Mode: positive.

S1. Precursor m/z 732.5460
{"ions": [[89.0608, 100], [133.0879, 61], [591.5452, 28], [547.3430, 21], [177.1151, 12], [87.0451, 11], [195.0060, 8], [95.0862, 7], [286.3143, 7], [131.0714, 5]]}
Unassigned. RT 9.8 min.

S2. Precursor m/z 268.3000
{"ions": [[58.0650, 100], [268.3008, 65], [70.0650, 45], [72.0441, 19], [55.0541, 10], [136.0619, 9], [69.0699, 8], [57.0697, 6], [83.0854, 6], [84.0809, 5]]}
Composition C18H38N+; not identified further. RT 9.8 min.
Peak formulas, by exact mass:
  268.3008 = precursor
  84.0809 = C5H10N+
  83.0854 = C6H11+
  70.0650 = C4H8N+
  69.0699 = C5H9+
  58.0650 = C3H8N+
  57.0697 = C4H9+
  55.0541 = C4H7+

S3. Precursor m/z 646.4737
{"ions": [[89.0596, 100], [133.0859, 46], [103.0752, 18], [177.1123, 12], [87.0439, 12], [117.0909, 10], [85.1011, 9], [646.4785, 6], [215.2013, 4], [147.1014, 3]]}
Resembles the [M+NH4]+ spectrum of Polidocanol (CCCCCCCCCCCCOCCOCCOCCOCCOCCOCCOCCOCCOCCO, m/z 600.4681); the precursor differs by +CH2O2. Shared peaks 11, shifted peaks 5. Ion C31H68NO12+, neutral C31H64O12. The formula is firmer than the structure. RT 9.8 min.
Peak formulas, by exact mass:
  646.4785 = precursor
  215.2013 = C13H27O2+
  177.1123 = C8H17O4+
  133.0859 = C6H13O3+
  117.0909 = C6H13O2+
  103.0752 = C5H11O2+
  89.0596 = C4H9O2+
  87.0439 = C4H7O2+
  85.1011 = C6H13+

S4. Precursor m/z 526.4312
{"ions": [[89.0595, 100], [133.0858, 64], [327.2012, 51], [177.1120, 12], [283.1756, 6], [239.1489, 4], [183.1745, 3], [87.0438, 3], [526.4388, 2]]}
C27H60NO8+; most likely C27H56O8 as [M+NH4]+. No structure assigned. RT 9.8 min.
Candidates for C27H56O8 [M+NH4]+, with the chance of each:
  0.19 CCCCCCCCCCCCCOCCOCCOCCOCCOCCOCCOCCO
  0.10 CCCCCCCCCCCC(C)OCCOCCOCCOCCOCCOCCOCCO (in silico)
  0.71 none of these
Peak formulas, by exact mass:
  327.2012 = C14H31O8+
  283.1756 = C12H27O7+

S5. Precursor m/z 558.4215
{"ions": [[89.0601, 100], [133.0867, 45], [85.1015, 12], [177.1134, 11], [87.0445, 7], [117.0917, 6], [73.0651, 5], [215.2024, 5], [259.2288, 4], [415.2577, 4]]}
Composition C27H60NO10+; not identified further. This ion alone may not settle the call. RT 9.8 min.
Peak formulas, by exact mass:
  133.0867 = C6H13O3+
  117.0917 = C6H13O2+
  89.0601 = C4H9O2+
  87.0445 = C4H7O2+
  85.1015 = C6H13+
  73.0651 = C4H9O+

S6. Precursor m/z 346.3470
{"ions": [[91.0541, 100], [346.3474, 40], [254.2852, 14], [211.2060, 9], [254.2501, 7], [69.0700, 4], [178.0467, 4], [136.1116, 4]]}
C24H44N+; most likely C24H44N as [M]+. No structure assigned. RT 9.8 min.
Candidates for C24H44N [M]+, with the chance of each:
  0.45 benzyl-dimethyl-pentadecylazanium, CCCCCCCCCCCCCCC[N+](C)(C)Cc1ccccc1
  0.03 benzyl-bis(2-ethylhexyl)-methylazanium, CCCCC(CC)C[N+](C)(Cc1ccccc1)CC(CC)CCCC
  0.52 none of these
Peak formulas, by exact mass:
  346.3474 = precursor
  91.0541 = C7H7+

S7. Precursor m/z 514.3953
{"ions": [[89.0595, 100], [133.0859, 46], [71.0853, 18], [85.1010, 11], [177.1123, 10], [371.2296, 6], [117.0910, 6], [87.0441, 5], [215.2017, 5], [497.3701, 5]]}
C25H56NO9+; most likely C25H52O9 as [M+NH4]+. No structure assigned. RT 9.8 min.
Candidates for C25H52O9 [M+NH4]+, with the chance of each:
  0.46 CCCCCCCCCOCCOCCOCCOCCOCCOCCOCCOCCO
  0.03 CC(C)CCCCCCOCCOCCOCCOCCOCCOCCOCCOCCO (in silico)
  0.51 none of these
Peak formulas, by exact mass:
  177.1123 = C8H17O4+
  133.0859 = C6H13O3+
  117.0910 = C6H13O2+
  89.0595 = C4H9O2+
  87.0441 = C4H7O2+
  85.1010 = C6H13+
  71.0853 = C5H11+

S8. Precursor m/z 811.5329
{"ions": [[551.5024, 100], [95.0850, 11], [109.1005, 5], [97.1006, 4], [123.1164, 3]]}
C41H80O13P+; most likely C41H79O13P as [M+H]+. No structure assigned. RT 9.9 min.
Peak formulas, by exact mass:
  551.5024 = C35H67O4+
  109.1005 = C8H13+
  95.0850 = C7H11+

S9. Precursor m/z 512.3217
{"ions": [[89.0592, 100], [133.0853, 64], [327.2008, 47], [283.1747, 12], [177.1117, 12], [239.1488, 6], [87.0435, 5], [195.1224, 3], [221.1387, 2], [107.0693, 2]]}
C25H47NNaO8+ fits the precursor and fragments; [M+Na]+ of C25H47NO8. Structure not assigned. RT 9.9 min.
Peak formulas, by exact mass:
  327.2008 = C14H31O8+
  283.1747 = C12H27O7+
  239.1488 = C10H23O6+
  177.1117 = C8H17O4+
  133.0853 = C6H13O3+
  89.0592 = C4H9O2+
  87.0435 = C4H7O2+

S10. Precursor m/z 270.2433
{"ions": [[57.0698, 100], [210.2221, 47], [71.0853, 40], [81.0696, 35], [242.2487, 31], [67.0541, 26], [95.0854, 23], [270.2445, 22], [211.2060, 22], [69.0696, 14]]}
Composition C16H32NO2+; not identified further. RT 10.0 min.
Peak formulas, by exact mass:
  270.2445 = precursor
  211.2060 = C14H27O+ (loss of C2H5NO)
  210.2221 = C14H28N+ (loss of C2H4O2)
  95.0854 = C7H11+
  81.0696 = C6H9+
  71.0853 = C5H11+
  69.0696 = C5H9+
  67.0541 = C5H7+
  57.0698 = C4H9+

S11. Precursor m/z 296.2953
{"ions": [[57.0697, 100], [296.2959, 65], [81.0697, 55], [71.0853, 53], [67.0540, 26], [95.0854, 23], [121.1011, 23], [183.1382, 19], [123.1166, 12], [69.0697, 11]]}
Composition C19H38NO+; not identified further. RT 10.0 min.
Peak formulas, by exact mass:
  296.2959 = precursor
  123.1166 = C9H15+
  121.1011 = C9H13+
  95.0854 = C7H11+
  81.0697 = C6H9+
  71.0853 = C5H11+
  69.0697 = C5H9+
  67.0540 = C5H7+
  57.0697 = C4H9+

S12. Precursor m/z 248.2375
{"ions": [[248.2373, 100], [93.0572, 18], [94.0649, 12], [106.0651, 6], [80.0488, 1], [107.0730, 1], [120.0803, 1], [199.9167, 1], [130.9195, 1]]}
Composition C17H30N+; not identified further. RT 10.0 min.
Peak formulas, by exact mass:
  248.2373 = precursor
  120.0803 = C8H10N+
  106.0651 = C7H8N+
  94.0649 = C6H8N+
  93.0572 = C6H7N+•
  80.0488 = C5H6N+

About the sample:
Organism: Escherichia coli
Instrument: Orbitrap ID-X
Method: Orbitrap ID-X LC-MS/MS
Extract: butanol
Data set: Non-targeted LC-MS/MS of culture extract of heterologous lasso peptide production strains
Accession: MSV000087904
